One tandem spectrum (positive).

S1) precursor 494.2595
Abundant (25-100%):
433.207 [C20H33O10+ (C2H7NO lost)] 217.107 [C10H17O5+] 173.081 [C8H13O4+] 155.070
Less abundant (5-25%):
477.232 [C22H37O11+ (NH3 lost)] 434.210 389.180 [C18H29O9+ (C4H11NO2 lost)] 261.133 [C12H21O6+] 199.096 [C10H15O4+] 156.073 129.055 [C6H9O3+] 111.044 [C6H7O2+]
Low abundance (0-5%):
390.184 218.110 174.084 127.076 89.060 83.050 [C5H7O+]
What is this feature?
Ion C22H40NO11+, likely [M+NH4]+ of C22H36O11; structure open. Likely class: Carboxylic acids and derivatives. Elutes at 267 s.
Possible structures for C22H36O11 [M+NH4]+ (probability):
O=C1CCCCC(=O)OCCOCCOC(=O)CCCCC(=O)OCCOCCOCCO1 (in silico), p=9%
O=C1CCCCC(=O)OCCOC(=O)CCCCC(=O)OCCOCCOCCOCCO1 (in silico), p=3%
something else, p=88%

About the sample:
Source: Homo sapiens
Instrument: Q Exactive
Preparation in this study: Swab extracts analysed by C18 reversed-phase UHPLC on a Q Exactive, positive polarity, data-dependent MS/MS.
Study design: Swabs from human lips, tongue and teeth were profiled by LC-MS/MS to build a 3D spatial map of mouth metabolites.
Material: mouth swab
Method: C18 RP-UHPLC, Q Exactive, positive mode
Dataset: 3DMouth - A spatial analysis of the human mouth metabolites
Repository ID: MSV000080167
